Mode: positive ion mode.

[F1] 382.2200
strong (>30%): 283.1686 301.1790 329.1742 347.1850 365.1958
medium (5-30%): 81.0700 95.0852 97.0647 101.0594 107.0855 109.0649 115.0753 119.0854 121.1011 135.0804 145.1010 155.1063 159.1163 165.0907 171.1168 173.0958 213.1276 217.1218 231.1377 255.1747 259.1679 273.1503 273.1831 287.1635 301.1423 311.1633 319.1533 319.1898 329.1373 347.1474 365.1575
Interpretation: C20H32NO6+; most likely C20H28O6 as [M+NH4]+. No structure assigned. Retention time: 429 s.
Peak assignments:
81.0700 C6H9+
95.0852 C7H11+
97.0647 C6H9O+
101.0594 C5H9O2+
107.0855 C8H11+
109.0649 C7H9O+
115.0753 C6H11O2+
119.0854 C9H11+
155.1063 C9H15O2+
165.0907 C10H13O2+
171.1168 C13H15+
173.0958 C12H13O+
217.1218 C14H17O2+ (C6H15NO4 lost)
231.1377 C15H19O2+ (C5H13NO4 lost)
255.1747 C18H23O+ (C2H9NO5 lost)
259.1679 C17H23O2+ (C3H9NO4 lost)
283.1686 C19H23O2+ (CH9NO4 lost)
287.1635 C18H23O3+ (C2H9NO3 lost)
301.1423 C18H21O4+ (C2H11NO2 lost)
301.1790 C19H25O3+ (CH7NO3 lost)
311.1633 C20H23O3+ (H9NO3 lost)
319.1533 C18H23O5+ (C2H9NO lost)
319.1898 C19H27O4+ (CH5NO2 lost)
329.1742 C20H25O4+ (2 H2O + NH3 lost)
347.1850 C20H27O5+ (H2O + NH3 lost)
365.1958 C20H29O6+ (NH3 lost)

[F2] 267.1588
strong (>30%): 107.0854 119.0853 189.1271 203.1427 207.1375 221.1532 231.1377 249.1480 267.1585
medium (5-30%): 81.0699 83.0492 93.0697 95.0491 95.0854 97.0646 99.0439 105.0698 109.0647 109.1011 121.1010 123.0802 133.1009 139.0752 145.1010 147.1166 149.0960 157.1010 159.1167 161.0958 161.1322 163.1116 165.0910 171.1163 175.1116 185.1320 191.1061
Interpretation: Composition C15H23O4+; not identified further. Class: Prenol lipids. Retention time: 430 s.
Peak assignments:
81.0699 C6H9+ (C9H14O4 lost)
83.0492 C5H7O+ (C10H16O3 lost)
93.0697 C7H9+ (C8H14O4 lost)
95.0491 C6H7O+ (C9H16O3 lost)
95.0854 C7H11+ (C8H12O4 lost)
97.0646 C6H9O+ (C9H14O3 lost)
99.0439 C5H7O2+ (C10H16O2 lost)
105.0698 C8H9+ (C7H14O4 lost)
107.0854 C8H11+ (C7H12O4 lost)
109.0647 C7H9O+ (C8H14O3 lost)
109.1011 C8H13+ (C7H10O4 lost)
119.0853 C9H11+ (C6H12O4 lost)
139.0752 C8H11O2+ (C7H12O2 lost)
147.1166 C11H15+ (C4H8O4 lost)
149.0960 C10H13O+ (C5H10O3 lost)
157.1010 C12H13+ (C3H10O4 lost)
161.0958 C11H13O+ (C4H10O3 lost)
161.1322 C12H17+ (C3H6O4 lost)
163.1116 C11H15O+ (C4H8O3 lost)
165.0910 C10H13O2+ (C5H10O2 lost)
171.1163 C13H15+ (C2H8O4 lost)
175.1116 C12H15O+ (C3H8O3 lost)
185.1320 C14H17+ (CH6O4 lost)
189.1271 C13H17O+ (C2H6O3 lost)
191.1061 C12H15O2+ (C3H8O2 lost)
203.1427 C14H19O+ (CH2O2 + H2O lost)
207.1375 C13H19O2+ (C2H4O2 lost)
221.1532 C14H21O2+ (CH2O2 lost)
231.1377 C15H19O2+ (2 H2O lost)
249.1480 C15H21O3+ (H2O lost)
267.1585 precursor

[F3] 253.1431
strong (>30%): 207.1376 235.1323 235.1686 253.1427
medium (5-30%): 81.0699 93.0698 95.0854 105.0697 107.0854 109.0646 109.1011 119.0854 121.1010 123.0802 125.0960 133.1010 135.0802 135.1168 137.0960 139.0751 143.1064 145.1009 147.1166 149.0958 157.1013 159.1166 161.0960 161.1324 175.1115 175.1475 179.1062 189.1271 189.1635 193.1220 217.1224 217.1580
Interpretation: Composition C14H21O4+; not identified further. Retention time: 431 s.
Peak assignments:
81.0699 C6H9+ (C8H12O4 lost)
93.0698 C7H9+ (C7H12O4 lost)
95.0854 C7H11+ (C7H10O4 lost)
105.0697 C8H9+ (C6H12O4 lost)
107.0854 C8H11+ (C6H10O4 lost)
109.0646 C7H9O+ (C7H12O3 lost)
109.1011 C8H13+ (C6H8O4 lost)
119.0854 C9H11+ (C5H10O4 lost)
125.0960 C8H13O+ (C6H8O3 lost)
135.1168 C10H15+ (C4H6O4 lost)
137.0960 C9H13O+ (C5H8O3 lost)
139.0751 C8H11O2+ (C6H10O2 lost)
143.1064 C8H15O2+ (C6H6O2 lost)
147.1166 C11H15+ (C3H6O4 lost)
149.0958 C10H13O+ (C4H8O3 lost)
157.1013 C12H13+ (C2H8O4 lost)
161.0960 C11H13O+ (C3H8O3 lost)
161.1324 C12H17+ (C2H4O4 lost)
175.1115 C12H15O+ (C2H6O3 lost)
175.1475 C13H19+ (CH2O4 lost)
179.1062 C11H15O2+ (C3H6O2 lost)
189.1271 C13H17O+ (CH2O2 + H2O lost)
193.1220 C12H17O2+ (C2H4O2 lost)
207.1376 C13H19O2+ (CH2O2 lost)
217.1224 C14H17O2+ (2 H2O lost)
235.1323 C14H19O3+ (H2O lost)
253.1427 precursor

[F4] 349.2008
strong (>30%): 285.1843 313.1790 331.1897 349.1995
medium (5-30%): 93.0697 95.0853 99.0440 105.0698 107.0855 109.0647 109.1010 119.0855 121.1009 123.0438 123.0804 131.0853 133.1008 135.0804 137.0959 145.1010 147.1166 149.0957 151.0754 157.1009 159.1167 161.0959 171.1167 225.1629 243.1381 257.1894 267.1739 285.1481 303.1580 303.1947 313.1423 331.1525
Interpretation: Composition C20H29O5+; not identified further. Retention time: 432 s.
Peak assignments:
93.0697 C7H9+
95.0853 C7H11+
99.0440 C5H7O2+
105.0698 C8H9+
107.0855 C8H11+
109.0647 C7H9O+
109.1010 C8H13+
119.0855 C9H11+
123.0438 C7H7O2+
131.0853 C10H11+
137.0959 C9H13O+
147.1166 C11H15+
149.0957 C10H13O+
151.0754 C9H11O2+ (C11H18O3 lost)
157.1009 C12H13+ (C8H16O5 lost)
161.0959 C11H13O+ (C9H16O4 lost)
171.1167 C13H15+ (C7H14O5 lost)
225.1629 C17H21+ (C3H8O5 lost)
243.1381 C16H19O2+ (C4H10O3 lost)
257.1894 C18H25O+ (C2H4O4 lost)
267.1739 C19H23O+ (CH6O4 lost)
285.1481 C18H21O3+ (C2H8O2 lost)
285.1843 C19H25O2+ (CH2O2 + H2O lost)
303.1580 C18H23O4+ (C2H6O lost)
303.1947 C19H27O3+ (CH2O2 lost)
313.1790 C20H25O3+ (2 H2O lost)
331.1897 C20H27O4+ (H2O lost)
349.1995 precursor

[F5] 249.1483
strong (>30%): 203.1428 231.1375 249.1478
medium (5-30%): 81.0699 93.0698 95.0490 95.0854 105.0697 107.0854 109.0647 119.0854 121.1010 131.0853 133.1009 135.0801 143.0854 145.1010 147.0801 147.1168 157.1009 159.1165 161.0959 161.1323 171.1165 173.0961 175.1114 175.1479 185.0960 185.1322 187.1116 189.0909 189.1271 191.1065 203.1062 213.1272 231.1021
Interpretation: Composition C15H21O3+; not identified further. Class: Prenol lipids. Retention time: 433 s.
Peak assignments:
81.0699 C6H9+ (C9H12O3 lost)
93.0698 C7H9+ (C8H12O3 lost)
95.0490 C6H7O+ (C9H14O2 lost)
95.0854 C7H11+ (C8H10O3 lost)
105.0697 C8H9+ (C7H12O3 lost)
107.0854 C8H11+ (C7H10O3 lost)
109.0647 C7H9O+ (C8H12O2 lost)
119.0854 C9H11+ (C6H10O3 lost)
131.0853 C10H11+ (C5H10O3 lost)
143.0854 C11H11+ (C4H10O3 lost)
147.0801 C10H11O+ (C5H10O2 lost)
147.1168 C11H15+ (C4H6O3 lost)
157.1009 C12H13+ (C3H8O3 lost)
161.0959 C11H13O+ (C4H8O2 lost)
161.1323 C12H17+ (C3H4O3 lost)
171.1165 C13H15+ (C2H6O3 lost)
173.0961 C12H13O+ (C3H8O2 lost)
175.1114 C12H15O+ (C3H6O2 lost)
175.1479 C13H19+ (C2H2O3 lost)
185.0960 C13H13O+ (C2H8O2 lost)
185.1322 C14H17+ (CH2O2 + H2O lost)
187.1116 C13H15O+ (C2H6O2 lost)
189.0909 C12H13O2+ (C3H8O lost)
189.1271 C13H17O+ (C2H4O2 lost)
191.1065 C12H15O2+ (C3H6O lost)
203.1062 C13H15O2+ (C2H6O lost)
203.1428 C14H19O+ (CH2O2 lost)
213.1272 C15H17O+ (2 H2O lost)
231.1375 C15H19O2+ (H2O lost)
249.1478 precursor

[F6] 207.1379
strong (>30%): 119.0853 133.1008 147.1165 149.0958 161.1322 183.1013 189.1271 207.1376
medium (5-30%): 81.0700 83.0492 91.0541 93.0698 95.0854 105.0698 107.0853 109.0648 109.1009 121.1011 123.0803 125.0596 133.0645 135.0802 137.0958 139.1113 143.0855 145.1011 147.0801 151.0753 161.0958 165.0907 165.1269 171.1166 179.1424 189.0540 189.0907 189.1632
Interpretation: Composition C13H19O2+; not identified further. Retention time: 434 s.
Peak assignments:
81.0700 C6H9+ (C7H10O2 lost)
83.0492 C5H7O+ (C8H12O lost)
91.0541 C7H7+ (C6H12O2 lost)
93.0698 C7H9+ (C6H10O2 lost)
95.0854 C7H11+ (C6H8O2 lost)
105.0698 C8H9+ (C5H10O2 lost)
107.0853 C8H11+ (C5H8O2 lost)
109.0648 C7H9O+ (C6H10O lost)
109.1009 C8H13+ (C5H6O2 lost)
119.0853 C9H11+ (C4H8O2 lost)
125.0596 C7H9O2+ (C6H10 lost)
133.0645 C9H9O+ (C4H10O lost)
137.0958 C9H13O+ (C4H6O lost)
139.1113 C9H15O+ (C4H4O lost)
143.0855 C11H11+ (C2H8O2 lost)
147.0801 C10H11O+ (C3H8O lost)
147.1165 C11H15+ (C2H4O2 lost)
149.0958 C10H13O+ (C3H6O lost)
151.0753 C9H11O2+ (C4H8 lost)
161.0958 C11H13O+ (C2H6O lost)
161.1322 C12H17+ (CH2O2 lost)
165.0907 C10H13O2+ (C3H6 lost)
165.1269 C11H17O+ (C2H2O lost)
171.1166 C13H15+ (2 H2O lost)
179.1424 C12H19O+ (CO lost)
189.1271 C13H17O+ (H2O lost)
207.1376 precursor

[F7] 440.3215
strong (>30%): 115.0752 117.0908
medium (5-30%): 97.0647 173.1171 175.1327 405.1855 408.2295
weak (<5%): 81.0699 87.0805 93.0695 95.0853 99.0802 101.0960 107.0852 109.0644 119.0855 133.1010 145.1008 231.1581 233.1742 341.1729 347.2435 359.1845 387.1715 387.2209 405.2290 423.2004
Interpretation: C21H46NO8+; most likely C21H42O8 as [M+NH4]+. No structure assigned. Retention time: 435 s.
Peak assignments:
97.0647 C6H9O+
115.0752 C6H11O2+
117.0908 C6H13O2+
173.1171 C9H17O3+
175.1327 C9H19O3+
231.1581 C12H23O4+
233.1742 C12H25O4+

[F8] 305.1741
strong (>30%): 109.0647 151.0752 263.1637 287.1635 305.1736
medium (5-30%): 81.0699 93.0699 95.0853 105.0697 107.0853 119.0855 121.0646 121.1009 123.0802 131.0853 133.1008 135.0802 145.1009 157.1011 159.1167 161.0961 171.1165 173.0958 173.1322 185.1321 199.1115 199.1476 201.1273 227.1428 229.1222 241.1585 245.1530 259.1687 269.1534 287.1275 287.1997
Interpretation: Composition C18H25O4+; not identified further. Retention time: 435 s.
Peak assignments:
81.0699 C6H9+
93.0699 C7H9+
95.0853 C7H11+
105.0697 C8H9+
107.0853 C8H11+ (C10H14O4 lost)
109.0647 C7H9O+ (C11H16O3 lost)
119.0855 C9H11+ (C9H14O4 lost)
121.0646 C8H9O+ (C10H16O3 lost)
131.0853 C10H11+ (C8H14O4 lost)
151.0752 C9H11O2+ (C9H14O2 lost)
157.1011 C12H13+ (C6H12O4 lost)
161.0961 C11H13O+ (C7H12O3 lost)
171.1165 C13H15+ (C5H10O4 lost)
173.0958 C12H13O+ (C6H12O3 lost)
173.1322 C13H17+ (C5H8O4 lost)
185.1321 C14H17+ (C4H8O4 lost)
199.1115 C14H15O+ (C4H10O3 lost)
199.1476 C15H19+ (C3H6O4 lost)
201.1273 C14H17O+ (C4H8O3 lost)
227.1428 C16H19O+ (C2H6O3 lost)
229.1222 C15H17O2+ (C3H8O2 lost)
241.1585 C17H21O+ (CH2O2 + H2O lost)
245.1530 C16H21O2+ (C2H4O2 lost)
259.1687 C17H23O2+ (CH2O2 lost)
263.1637 C16H23O3+ (C2H2O lost)
269.1534 C18H21O2+ (2 H2O lost)
287.1635 C18H23O3+ (H2O lost)
305.1736 precursor

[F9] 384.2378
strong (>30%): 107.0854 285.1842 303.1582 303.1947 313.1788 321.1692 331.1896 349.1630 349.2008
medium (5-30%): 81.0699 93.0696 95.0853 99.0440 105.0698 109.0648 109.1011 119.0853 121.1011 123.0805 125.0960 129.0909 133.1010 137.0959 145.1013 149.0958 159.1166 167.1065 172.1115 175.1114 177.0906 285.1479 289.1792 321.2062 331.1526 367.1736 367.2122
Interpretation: C20H34NO6+; most likely C20H30O6 as [M+NH4]+. No structure assigned. Retention time: 435 s.
Peak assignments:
81.0699 C6H9+
93.0696 C7H9+
95.0853 C7H11+
99.0440 C5H7O2+
105.0698 C8H9+
107.0854 C8H11+
109.0648 C7H9O+
109.1011 C8H13+
119.0853 C9H11+
125.0960 C8H13O+
129.0909 C7H13O2+
137.0959 C9H13O+
149.0958 C10H13O+
167.1065 C10H15O2+
172.1115 C12H14N+
175.1114 C12H15O+
177.0906 C11H13O2+
285.1479 C18H21O3+ (C2H13NO3 lost)
285.1842 C19H25O2+ (CH9NO4 lost)
289.1792 C18H25O3+ (C2H9NO3 lost)
303.1582 C18H23O4+ (C2H11NO2 lost)
303.1947 C19H27O3+ (CH7NO3 lost)
313.1788 C20H25O3+ (H9NO3 lost)
321.1692 C18H25O5+ (C2H9NO lost)
321.2062 C19H29O4+ (CH5NO2 lost)
331.1896 C20H27O4+ (2 H2O + NH3 lost)
349.2008 C20H29O5+ (H2O + NH3 lost)

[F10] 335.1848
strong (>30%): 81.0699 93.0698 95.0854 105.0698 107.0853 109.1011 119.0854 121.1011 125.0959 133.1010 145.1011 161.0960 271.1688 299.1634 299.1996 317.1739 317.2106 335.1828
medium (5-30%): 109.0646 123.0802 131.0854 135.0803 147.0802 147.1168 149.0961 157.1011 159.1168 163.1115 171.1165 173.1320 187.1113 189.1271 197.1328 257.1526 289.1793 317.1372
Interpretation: Composition C19H27O5+; not identified further. Retention time: 435 s.
Peak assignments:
81.0699 C6H9+
93.0698 C7H9+
95.0854 C7H11+
105.0698 C8H9+
107.0853 C8H11+
109.0646 C7H9O+
109.1011 C8H13+
119.0854 C9H11+
125.0959 C8H13O+
131.0854 C10H11+
147.0802 C10H11O+ (C9H16O4 lost)
147.1168 C11H15+ (C8H12O5 lost)
149.0961 C10H13O+ (C9H14O4 lost)
157.1011 C12H13+ (C7H14O5 lost)
161.0960 C11H13O+ (C8H14O4 lost)
163.1115 C11H15O+ (C8H12O4 lost)
171.1165 C13H15+ (C6H12O5 lost)
173.1320 C13H17+ (C6H10O5 lost)
187.1113 C13H15O+ (C6H12O4 lost)
189.1271 C13H17O+ (C6H10O4 lost)
197.1328 C15H17+ (C4H10O5 lost)
257.1526 C17H21O2+ (C2H6O3 lost)
271.1688 C18H23O2+ (CH2O2 + H2O lost)
289.1793 C18H25O3+ (CH2O2 lost)
299.1634 C19H23O3+ (2 H2O lost)
317.1739 C19H25O4+ (H2O lost)
335.1828 precursor

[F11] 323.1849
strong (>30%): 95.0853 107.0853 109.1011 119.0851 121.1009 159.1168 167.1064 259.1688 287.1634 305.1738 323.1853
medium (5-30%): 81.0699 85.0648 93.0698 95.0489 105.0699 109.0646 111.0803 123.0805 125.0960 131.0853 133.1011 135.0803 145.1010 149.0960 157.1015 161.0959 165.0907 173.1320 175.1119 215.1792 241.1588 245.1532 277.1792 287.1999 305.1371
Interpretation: Composition C18H27O5+; not identified further. Retention time: 437 s.
Peak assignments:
81.0699 C6H9+
85.0648 C5H9O+
93.0698 C7H9+
95.0489 C6H7O+
95.0853 C7H11+
105.0699 C8H9+
107.0853 C8H11+
109.0646 C7H9O+
109.1011 C8H13+
111.0803 C7H11O+
119.0851 C9H11+
125.0960 C8H13O+ (C10H14O4 lost)
131.0853 C10H11+ (C8H16O5 lost)
149.0960 C10H13O+ (C8H14O4 lost)
157.1015 C12H13+ (C6H14O5 lost)
161.0959 C11H13O+ (C7H14O4 lost)
165.0907 C10H13O2+ (C8H14O3 lost)
167.1064 C10H15O2+ (C8H12O3 lost)
173.1320 C13H17+ (C5H10O5 lost)
175.1119 C12H15O+ (C6H12O4 lost)
215.1792 C16H23+ (C2H4O5 lost)
241.1588 C17H21O+ (CH6O4 lost)
245.1532 C16H21O2+ (C2H6O3 lost)
259.1688 C17H23O2+ (CH2O2 + H2O lost)
277.1792 C17H25O3+ (CH2O2 lost)
287.1634 C18H23O3+ (2 H2O lost)
305.1738 C18H25O4+ (H2O lost)
323.1853 precursor

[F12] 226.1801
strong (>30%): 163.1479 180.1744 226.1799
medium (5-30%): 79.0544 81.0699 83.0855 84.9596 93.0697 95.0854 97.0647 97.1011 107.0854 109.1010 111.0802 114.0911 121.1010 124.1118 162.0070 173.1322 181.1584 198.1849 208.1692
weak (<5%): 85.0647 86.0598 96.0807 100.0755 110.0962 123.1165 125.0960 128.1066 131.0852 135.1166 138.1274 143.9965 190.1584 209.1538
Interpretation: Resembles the [M+H-H2O]+ spectrum of Brassylic acid (O=C(O)CCCCCCCCCCCC(=O)O, m/z 227.1642); the precursor differs by +HN -O. That gives C13H24NO2+. Probably O replaced by NH (such as acid to amide); the site is not known. Treat the relationship as a lead only. Retention time: 437 s.
Peak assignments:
79.0544 C6H7+ (C7H17NO2 lost)
81.0699 C6H9+ (C7H15NO2 lost)
83.0855 C6H11+ (C7H13NO2 lost)
85.0647 C5H9O+ (C8H15NO lost)
93.0697 C7H9+ (C6H15NO2 lost)
95.0854 C7H11+ (C6H13NO2 lost)
96.0807 C6H10N+ (C7H14O2 lost)
97.0647 C6H9O+ (C7H15NO lost)
97.1011 C7H13+ (C6H11NO2 lost)
100.0755 C5H10NO+ (C8H14O lost)
107.0854 C8H11+ (C5H13NO2 lost)
109.1010 C8H13+ (C5H11NO2 lost)
110.0962 C7H12N+ (C6H12O2 lost)
111.0802 C7H11O+ (C6H13NO lost)
114.0911 C6H12NO+ (C7H12O lost)
123.1165 C9H15+ (C4H9NO2 lost)
124.1118 C8H14N+ (C5H10O2 lost)
125.0960 C8H13O+ (C5H11NO lost)
128.1066 C7H14NO+ (C6H10O lost)
131.0852 C10H11+ (C3H13NO2 lost)
135.1166 C10H15+ (C3H9NO2 lost)
138.1274 C9H16N+ (C4H8O2 lost)
163.1479 C12H19+ (CH5NO2 lost)
173.1322 C13H17+ (2 H2O + NH3 lost)
180.1744 C12H22N+ (CH2O2 lost)
181.1584 C12H21O+ (CH3NO lost)
190.1584 C13H20N+ (2 H2O lost)
208.1692 C13H22NO+ (H2O lost)
209.1538 C13H21O2+ (NH3 lost)
226.1799 precursor

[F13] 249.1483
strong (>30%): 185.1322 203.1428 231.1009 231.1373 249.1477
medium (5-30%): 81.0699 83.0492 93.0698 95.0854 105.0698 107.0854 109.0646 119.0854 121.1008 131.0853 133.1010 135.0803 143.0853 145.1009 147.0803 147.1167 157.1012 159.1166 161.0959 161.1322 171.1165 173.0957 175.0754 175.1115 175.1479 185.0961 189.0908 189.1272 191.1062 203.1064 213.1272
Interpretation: Composition C15H21O3+; not identified further. Class: Prenol lipids. Retention time: 438 s.
Peak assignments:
81.0699 C6H9+ (C9H12O3 lost)
83.0492 C5H7O+ (C10H14O2 lost)
93.0698 C7H9+ (C8H12O3 lost)
95.0854 C7H11+ (C8H10O3 lost)
105.0698 C8H9+ (C7H12O3 lost)
107.0854 C8H11+ (C7H10O3 lost)
109.0646 C7H9O+ (C8H12O2 lost)
119.0854 C9H11+ (C6H10O3 lost)
131.0853 C10H11+ (C5H10O3 lost)
143.0853 C11H11+ (C4H10O3 lost)
147.0803 C10H11O+ (C5H10O2 lost)
147.1167 C11H15+ (C4H6O3 lost)
157.1012 C12H13+ (C3H8O3 lost)
161.0959 C11H13O+ (C4H8O2 lost)
161.1322 C12H17+ (C3H4O3 lost)
171.1165 C13H15+ (C2H6O3 lost)
173.0957 C12H13O+ (C3H8O2 lost)
175.0754 C11H11O2+ (C4H10O lost)
175.1115 C12H15O+ (C3H6O2 lost)
175.1479 C13H19+ (C2H2O3 lost)
185.0961 C13H13O+ (C2H8O2 lost)
185.1322 C14H17+ (CH2O2 + H2O lost)
189.0908 C12H13O2+ (C3H8O lost)
189.1272 C13H17O+ (C2H4O2 lost)
191.1062 C12H15O2+ (C3H6O lost)
203.1064 C13H15O2+ (C2H6O lost)
203.1428 C14H19O+ (CH2O2 lost)
213.1272 C15H17O+ (2 H2O lost)
231.1373 C15H19O2+ (H2O lost)
249.1477 precursor

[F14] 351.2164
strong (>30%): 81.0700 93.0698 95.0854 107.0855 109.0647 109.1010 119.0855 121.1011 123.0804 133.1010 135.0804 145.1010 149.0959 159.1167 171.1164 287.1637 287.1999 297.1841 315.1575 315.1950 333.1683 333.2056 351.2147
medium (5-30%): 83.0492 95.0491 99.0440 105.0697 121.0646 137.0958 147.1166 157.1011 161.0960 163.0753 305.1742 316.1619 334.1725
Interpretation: Composition C20H31O5+; not identified further. Retention time: 438 s.
Peak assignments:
81.0700 C6H9+
83.0492 C5H7O+
93.0698 C7H9+
95.0491 C6H7O+
95.0854 C7H11+
99.0440 C5H7O2+
105.0697 C8H9+
107.0855 C8H11+
109.0647 C7H9O+
109.1010 C8H13+
119.0855 C9H11+
121.0646 C8H9O+
137.0958 C9H13O+
147.1166 C11H15+
149.0959 C10H13O+
157.1011 C12H13+ (C8H18O5 lost)
161.0960 C11H13O+ (C9H18O4 lost)
163.0753 C10H11O2+ (C10H20O3 lost)
171.1164 C13H15+ (C7H16O5 lost)
287.1637 C18H23O3+ (C2H8O2 lost)
287.1999 C19H27O2+ (CH2O2 + H2O lost)
297.1841 C20H25O2+ (3 H2O lost)
305.1742 C18H25O4+ (C2H6O lost)
315.1950 C20H27O3+ (2 H2O lost)
333.2056 C20H29O4+ (H2O lost)
351.2147 precursor

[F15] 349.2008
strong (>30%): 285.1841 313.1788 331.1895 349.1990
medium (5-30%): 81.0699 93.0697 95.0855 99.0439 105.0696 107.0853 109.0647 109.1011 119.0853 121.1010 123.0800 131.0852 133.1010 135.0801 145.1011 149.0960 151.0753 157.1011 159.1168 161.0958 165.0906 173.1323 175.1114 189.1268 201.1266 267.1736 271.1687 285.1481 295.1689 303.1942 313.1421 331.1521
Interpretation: Composition C20H29O5+; not identified further. Retention time: 439 s.
Peak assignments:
81.0699 C6H9+
93.0697 C7H9+
95.0855 C7H11+
99.0439 C5H7O2+
105.0696 C8H9+
107.0853 C8H11+
109.0647 C7H9O+
109.1011 C8H13+
119.0853 C9H11+
131.0852 C10H11+
149.0960 C10H13O+
151.0753 C9H11O2+ (C11H18O3 lost)
157.1011 C12H13+ (C8H16O5 lost)
161.0958 C11H13O+ (C9H16O4 lost)
165.0906 C10H13O2+ (C10H16O3 lost)
173.1323 C13H17+ (C7H12O5 lost)
175.1114 C12H15O+ (C8H14O4 lost)
189.1268 C13H17O+ (C7H12O4 lost)
201.1266 C14H17O+ (C6H12O4 lost)
267.1736 C19H23O+ (CH6O4 lost)
271.1687 C18H23O2+ (C2H6O3 lost)
285.1481 C18H21O3+ (C2H8O2 lost)
285.1841 C19H25O2+ (CH2O2 + H2O lost)
295.1689 C20H23O2+ (3 H2O lost)
303.1942 C19H27O3+ (CH2O2 lost)
313.1788 C20H25O3+ (2 H2O lost)
331.1895 C20H27O4+ (H2O lost)
349.1990 precursor

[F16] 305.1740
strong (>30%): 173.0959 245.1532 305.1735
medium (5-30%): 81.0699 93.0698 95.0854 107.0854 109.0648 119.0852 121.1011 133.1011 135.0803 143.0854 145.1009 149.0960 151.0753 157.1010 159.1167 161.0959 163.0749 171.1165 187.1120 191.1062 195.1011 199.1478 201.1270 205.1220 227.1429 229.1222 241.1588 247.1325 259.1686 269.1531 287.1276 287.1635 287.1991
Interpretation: Composition C18H25O4+; not identified further. Retention time: 441 s.
Peak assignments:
81.0699 C6H9+
93.0698 C7H9+
95.0854 C7H11+
107.0854 C8H11+ (C10H14O4 lost)
109.0648 C7H9O+ (C11H16O3 lost)
119.0852 C9H11+ (C9H14O4 lost)
143.0854 C11H11+ (C7H14O4 lost)
149.0960 C10H13O+ (C8H12O3 lost)
151.0753 C9H11O2+ (C9H14O2 lost)
157.1010 C12H13+ (C6H12O4 lost)
161.0959 C11H13O+ (C7H12O3 lost)
163.0749 C10H11O2+ (C8H14O2 lost)
171.1165 C13H15+ (C5H10O4 lost)
173.0959 C12H13O+ (C6H12O3 lost)
187.1120 C13H15O+ (C5H10O3 lost)
191.1062 C12H15O2+ (C6H10O2 lost)
195.1011 C11H15O3+ (C7H10O lost)
199.1478 C15H19+ (C3H6O4 lost)
201.1270 C14H17O+ (C4H8O3 lost)
205.1220 C13H17O2+ (C5H8O2 lost)
227.1429 C16H19O+ (C2H6O3 lost)
229.1222 C15H17O2+ (C3H8O2 lost)
241.1588 C17H21O+ (CH2O2 + H2O lost)
245.1532 C16H21O2+ (C2H4O2 lost)
247.1325 C15H19O3+ (C3H6O lost)
259.1686 C17H23O2+ (CH2O2 lost)
269.1531 C18H21O2+ (2 H2O lost)
287.1635 C18H23O3+ (H2O lost)
305.1735 precursor

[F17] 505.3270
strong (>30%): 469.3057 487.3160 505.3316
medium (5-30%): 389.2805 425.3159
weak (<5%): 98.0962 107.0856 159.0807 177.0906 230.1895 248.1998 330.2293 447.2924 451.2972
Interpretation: Not annotated. Retention time: 441 s.

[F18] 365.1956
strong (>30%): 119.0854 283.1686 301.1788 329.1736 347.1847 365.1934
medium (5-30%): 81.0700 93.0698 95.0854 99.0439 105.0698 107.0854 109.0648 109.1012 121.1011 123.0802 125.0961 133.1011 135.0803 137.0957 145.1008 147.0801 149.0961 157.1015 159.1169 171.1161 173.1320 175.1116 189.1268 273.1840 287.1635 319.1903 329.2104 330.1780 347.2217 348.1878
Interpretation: C20H29O6+; most likely C20H28O6 as [M+H]+. No structure assigned. Retention time: 442 s.
Peak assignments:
81.0700 C6H9+
93.0698 C7H9+
95.0854 C7H11+
99.0439 C5H7O2+
105.0698 C8H9+
107.0854 C8H11+
109.0648 C7H9O+
109.1012 C8H13+
119.0854 C9H11+
125.0961 C8H13O+
137.0957 C9H13O+
147.0801 C10H11O+
149.0961 C10H13O+
157.1015 C12H13+
171.1161 C13H15+ (C7H14O6 lost)
173.1320 C13H17+ (C7H12O6 lost)
175.1116 C12H15O+ (C8H14O5 lost)
189.1268 C13H17O+ (C7H12O5 lost)
273.1840 C18H25O2+ (C2H4O4 lost)
283.1686 C19H23O2+ (CH6O4 lost)
287.1635 C18H23O3+ (C2H6O3 lost)
301.1788 C19H25O3+ (CH2O2 + H2O lost)
319.1903 C19H27O4+ (CH2O2 lost)
329.1736 C20H25O4+ (2 H2O lost)
347.1847 C20H27O5+ (H2O lost)
365.1934 precursor
